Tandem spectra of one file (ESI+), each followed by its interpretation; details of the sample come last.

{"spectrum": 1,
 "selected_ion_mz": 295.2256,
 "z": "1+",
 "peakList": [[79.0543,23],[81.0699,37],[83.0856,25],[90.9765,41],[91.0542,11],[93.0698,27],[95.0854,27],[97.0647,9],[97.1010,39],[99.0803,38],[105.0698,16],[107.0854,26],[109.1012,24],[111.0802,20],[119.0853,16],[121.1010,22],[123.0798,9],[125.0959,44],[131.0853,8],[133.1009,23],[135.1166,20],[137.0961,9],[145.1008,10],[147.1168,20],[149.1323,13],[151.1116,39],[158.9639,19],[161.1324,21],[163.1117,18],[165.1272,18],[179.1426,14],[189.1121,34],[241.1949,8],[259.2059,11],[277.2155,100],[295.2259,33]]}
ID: Assigned ions: 277.2155 C18H29O2+, 151.1116 C10H15O+, 125.0959 C8H13O+. Composition C18H31O3+; not identified further. Estimated probability 1.00. Retention 209 s.

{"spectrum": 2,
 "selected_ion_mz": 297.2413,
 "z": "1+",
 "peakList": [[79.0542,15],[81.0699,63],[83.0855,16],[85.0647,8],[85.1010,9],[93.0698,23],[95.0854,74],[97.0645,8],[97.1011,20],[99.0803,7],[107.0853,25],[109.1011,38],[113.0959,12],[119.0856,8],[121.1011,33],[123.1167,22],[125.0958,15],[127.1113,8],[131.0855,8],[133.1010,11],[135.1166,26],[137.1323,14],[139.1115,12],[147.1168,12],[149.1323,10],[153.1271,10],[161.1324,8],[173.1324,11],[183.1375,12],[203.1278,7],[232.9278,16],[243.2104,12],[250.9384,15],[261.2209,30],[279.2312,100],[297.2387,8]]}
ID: Fragment formulas: 279.2312 C18H31O2+, 95.0854 C7H11+. Composition C18H33O3+; not identified further. Estimated probability 1.00. Retention 247 s.

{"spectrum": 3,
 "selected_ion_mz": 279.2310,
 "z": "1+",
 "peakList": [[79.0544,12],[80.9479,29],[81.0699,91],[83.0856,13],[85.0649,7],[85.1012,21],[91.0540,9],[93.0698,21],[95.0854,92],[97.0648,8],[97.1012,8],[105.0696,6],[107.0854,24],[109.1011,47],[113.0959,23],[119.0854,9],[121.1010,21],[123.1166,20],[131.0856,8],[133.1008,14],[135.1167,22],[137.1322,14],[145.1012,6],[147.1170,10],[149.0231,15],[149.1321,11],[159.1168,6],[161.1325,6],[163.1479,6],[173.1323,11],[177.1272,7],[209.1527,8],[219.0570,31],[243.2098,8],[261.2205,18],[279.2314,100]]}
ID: Assigned ions: 135.1167 C10H15+, 113.0959 C7H13O+, 109.1011 C8H13+, 107.0854 C8H11+, 95.0854 C7H11+, 81.0699 C6H9+. Composition C18H31O2+; not identified further. Estimated probability 1.00. Retention 248 s.

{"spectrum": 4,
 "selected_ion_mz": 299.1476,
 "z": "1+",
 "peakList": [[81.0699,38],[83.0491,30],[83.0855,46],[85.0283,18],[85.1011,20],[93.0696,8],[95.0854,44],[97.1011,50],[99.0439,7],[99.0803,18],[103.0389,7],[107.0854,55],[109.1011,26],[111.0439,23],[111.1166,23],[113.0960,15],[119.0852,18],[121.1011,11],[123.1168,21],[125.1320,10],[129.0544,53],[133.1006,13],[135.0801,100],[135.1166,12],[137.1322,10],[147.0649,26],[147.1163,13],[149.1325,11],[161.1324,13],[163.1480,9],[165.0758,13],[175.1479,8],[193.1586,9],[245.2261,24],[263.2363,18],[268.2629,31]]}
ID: Composition C15H23O6+; not identified further. Another ion of the same compound would help confirm this. Estimated probability 0.92. Retention 275 s.

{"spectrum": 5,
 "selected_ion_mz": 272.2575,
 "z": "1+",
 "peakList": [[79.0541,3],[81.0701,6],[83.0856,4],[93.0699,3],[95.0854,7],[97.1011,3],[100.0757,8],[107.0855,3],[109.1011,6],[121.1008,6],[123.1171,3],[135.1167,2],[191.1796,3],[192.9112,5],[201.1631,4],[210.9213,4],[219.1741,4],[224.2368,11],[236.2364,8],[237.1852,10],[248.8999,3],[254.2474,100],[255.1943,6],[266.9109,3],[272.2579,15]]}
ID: Fragments: 254.2474 C16H32NO+, 236.2364 C16H30N+, 224.2368 C15H30N+, 100.0757 C5H10NO+. C16H34NO2+; most likely C16H33NO2 as [M+H]+. No structure assigned. Estimated probability 0.97. Retention 254 s.

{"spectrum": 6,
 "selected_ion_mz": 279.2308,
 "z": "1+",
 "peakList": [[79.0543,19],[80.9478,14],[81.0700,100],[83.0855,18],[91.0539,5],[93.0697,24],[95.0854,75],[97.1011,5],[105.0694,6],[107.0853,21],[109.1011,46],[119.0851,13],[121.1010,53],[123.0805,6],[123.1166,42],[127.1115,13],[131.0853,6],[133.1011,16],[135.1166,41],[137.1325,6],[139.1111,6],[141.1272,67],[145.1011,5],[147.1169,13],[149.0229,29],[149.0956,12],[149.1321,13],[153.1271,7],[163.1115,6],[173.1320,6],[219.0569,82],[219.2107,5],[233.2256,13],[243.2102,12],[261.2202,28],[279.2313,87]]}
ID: Main product ions: 141.1272 C9H17O+, 121.1010 C9H13+, 95.0854 C7H11+, 81.0700 C6H9+. Composition C18H31O2+; not identified further. Estimated probability 1.00. Retention 275 s.

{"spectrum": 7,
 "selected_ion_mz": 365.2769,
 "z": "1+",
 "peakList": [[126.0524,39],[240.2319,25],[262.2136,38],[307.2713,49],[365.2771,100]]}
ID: Fragment formulas: 307.2713 C17H36N2NaO+, 262.2136 C15H29NNaO+, 240.2319 C15H30NO+, 126.0524 C4H9NNaO2+. Lauramidopropyl betaine, CCCCCCCCCCCC(=O)NCCC[N+](C)(C)CC(=O)[O-] or a close isomer (C19H38N2O3, [M+Na]+). Class: Carboxylic acids and derivatives. Estimated probability 0.94. Retention 235 s.
Structure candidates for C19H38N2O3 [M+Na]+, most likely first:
  Lauramidopropyl betaine, CCCCCCCCCCCC(=O)NCCC[N+](C)(C)CC(=O)[O-] 0.94
  not listed 0.06

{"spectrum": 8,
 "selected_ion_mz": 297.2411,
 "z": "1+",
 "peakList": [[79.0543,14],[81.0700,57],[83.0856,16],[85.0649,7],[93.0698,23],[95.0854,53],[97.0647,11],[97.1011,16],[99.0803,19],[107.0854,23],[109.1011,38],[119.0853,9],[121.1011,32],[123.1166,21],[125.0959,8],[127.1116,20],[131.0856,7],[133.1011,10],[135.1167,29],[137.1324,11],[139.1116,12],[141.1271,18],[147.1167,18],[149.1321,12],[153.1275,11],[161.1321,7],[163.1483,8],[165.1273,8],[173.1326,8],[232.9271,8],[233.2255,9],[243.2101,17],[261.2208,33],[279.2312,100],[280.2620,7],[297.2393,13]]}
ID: Fragment formulas: 279.2312 C18H31O2+, 261.2208 C18H29O+, 121.1011 C9H13+, 109.1011 C8H13+, 95.0854 C7H11+, 81.0700 C6H9+. Composition C18H33O3+; not identified further. Estimated probability 1.00. Retention 273 s.

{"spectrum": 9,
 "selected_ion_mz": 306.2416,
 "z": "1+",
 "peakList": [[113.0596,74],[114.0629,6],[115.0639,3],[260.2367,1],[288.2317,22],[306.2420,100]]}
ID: Composition C19H32NO2+; not identified further. Estimated probability 0.94. Retention 219 s.

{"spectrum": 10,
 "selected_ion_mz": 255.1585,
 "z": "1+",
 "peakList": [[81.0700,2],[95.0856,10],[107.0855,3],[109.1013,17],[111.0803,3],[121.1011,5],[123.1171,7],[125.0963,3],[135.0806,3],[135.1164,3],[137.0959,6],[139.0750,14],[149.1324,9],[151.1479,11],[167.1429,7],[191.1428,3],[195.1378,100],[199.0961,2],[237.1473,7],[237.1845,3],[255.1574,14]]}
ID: Fragments: 195.1378 C12H19O2+, 139.0750 C8H11O2+, 109.1013 C8H13+. Composition C14H23O4+; not identified further. Estimated probability 0.99. Retention 232 s.

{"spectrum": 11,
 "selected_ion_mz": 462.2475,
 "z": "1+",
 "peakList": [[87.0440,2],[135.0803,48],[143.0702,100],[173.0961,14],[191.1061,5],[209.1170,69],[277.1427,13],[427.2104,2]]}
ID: Fragments: 277.1427 C16H21O4+, 209.1170 C12H17O3+, 191.1061 C12H15O2+, 173.0961 C12H13O+, 143.0702 C7H11O3+, 135.0803 C9H11O+. C25H36NO7+; most likely C25H32O7 as [M+NH4]+. No structure assigned. Class: Benzene and substituted derivatives. Estimated probability 0.99. Retention 248 s.
Structure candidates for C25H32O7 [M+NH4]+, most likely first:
  C=C(C)C(=O)OCC(O)COc1ccc(C(C)(C)c2ccc(OCC(O)CO)cc2)cc1 (in silico) 0.23
  not listed 0.77

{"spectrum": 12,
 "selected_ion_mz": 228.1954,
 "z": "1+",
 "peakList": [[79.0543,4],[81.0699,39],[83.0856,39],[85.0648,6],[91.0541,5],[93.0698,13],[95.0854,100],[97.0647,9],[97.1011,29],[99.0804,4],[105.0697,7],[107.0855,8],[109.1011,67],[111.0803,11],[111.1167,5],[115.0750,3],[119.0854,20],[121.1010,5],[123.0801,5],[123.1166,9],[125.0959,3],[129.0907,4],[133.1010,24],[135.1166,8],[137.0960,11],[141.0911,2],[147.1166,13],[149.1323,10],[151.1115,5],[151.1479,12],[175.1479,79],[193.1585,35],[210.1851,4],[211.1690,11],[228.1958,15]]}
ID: Fragments: 193.1585 C13H21O+, 175.1479 C13H19+, 109.1011 C8H13+, 95.0854 C7H11+, 83.0856 C6H11+, 81.0699 C6H9+. Composition C13H26NO2+; not identified further. Class: Fatty Acyls. Estimated probability 1.00. Retention 225 s.

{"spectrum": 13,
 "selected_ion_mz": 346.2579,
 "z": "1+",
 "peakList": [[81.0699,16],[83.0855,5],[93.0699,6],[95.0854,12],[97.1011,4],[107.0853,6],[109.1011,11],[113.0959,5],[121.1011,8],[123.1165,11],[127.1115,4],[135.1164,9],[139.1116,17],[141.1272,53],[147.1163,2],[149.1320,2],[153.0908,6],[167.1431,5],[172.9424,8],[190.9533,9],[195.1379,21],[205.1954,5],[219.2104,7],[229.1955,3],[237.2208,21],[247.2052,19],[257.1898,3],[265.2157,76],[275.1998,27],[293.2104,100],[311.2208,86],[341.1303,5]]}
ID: Main product ions: 311.2208 C18H31O4+, 293.2104 C18H29O3+, 275.1998 C18H27O2+, 265.2157 C17H29O2+, 237.2208 C16H29O+, 141.1272 C9H17O+. C18H36NO5+; most likely C18H32O5 as [M+NH4]+. No structure assigned. Estimated probability 0.92. Retention 273 s.

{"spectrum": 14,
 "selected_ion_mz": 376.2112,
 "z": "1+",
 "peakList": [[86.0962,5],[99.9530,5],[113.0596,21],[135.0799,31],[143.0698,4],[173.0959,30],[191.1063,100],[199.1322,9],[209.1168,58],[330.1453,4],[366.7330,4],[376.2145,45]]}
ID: Main product ions: 209.1168 C12H17O3+, 191.1063 C12H15O2+. Composition C21H30NO5+; not identified further. Class: Benzene and substituted derivatives. Estimated probability 1.00. Retention 227 s.

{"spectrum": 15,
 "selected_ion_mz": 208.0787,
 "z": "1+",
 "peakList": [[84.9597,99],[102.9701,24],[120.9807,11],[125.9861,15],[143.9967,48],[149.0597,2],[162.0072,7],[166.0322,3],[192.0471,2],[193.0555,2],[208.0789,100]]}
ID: No annotation. Retention 228 s.

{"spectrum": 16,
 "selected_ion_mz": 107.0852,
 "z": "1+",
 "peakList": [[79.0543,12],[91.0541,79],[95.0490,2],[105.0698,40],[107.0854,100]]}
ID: Peaks explained: 91.0541 C7H7+, 79.0543 C6H7+. Composition C8H11+; not identified further. Estimated probability 1.00. Retention 269 s.
Structure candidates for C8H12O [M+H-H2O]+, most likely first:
  2,5-dimethylcyclohexa-2,4-dien-1-ol, CC1=CC=C(C)C(O)C1 0.07
  1,5-dimethylcyclohexa-2,4-dien-1-ol, CC1=CC=CC(C)(O)C1 0.06
  1,4-dimethylcyclohexa-2,4-dien-1-ol, CC1=CCC(C)(O)C=C1 0.05
  not listed 0.82

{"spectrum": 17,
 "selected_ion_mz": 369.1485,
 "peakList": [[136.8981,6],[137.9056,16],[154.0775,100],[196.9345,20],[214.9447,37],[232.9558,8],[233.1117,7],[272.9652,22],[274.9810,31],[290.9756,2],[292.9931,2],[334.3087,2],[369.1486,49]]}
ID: Unassigned. Retention 238 s.

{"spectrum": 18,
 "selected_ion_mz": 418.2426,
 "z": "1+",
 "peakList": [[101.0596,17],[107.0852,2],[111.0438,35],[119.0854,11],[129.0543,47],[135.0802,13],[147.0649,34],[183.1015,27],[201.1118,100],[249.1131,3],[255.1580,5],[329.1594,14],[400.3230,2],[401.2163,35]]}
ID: Main product ions: 201.1118 C10H17O4+, 129.0543 C6H9O3+. Composition C20H36NO8+; not identified further. Estimated probability 1.00. Retention 261 s.

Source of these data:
Source: Homo sapiens
MS platform: Q Exactive
Method: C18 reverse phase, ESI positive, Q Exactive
Extract: methanol-water (1:1)
Clinical group: no disease reported
Material: tooth powder
Data set: phase2 1000 teeth
Accession: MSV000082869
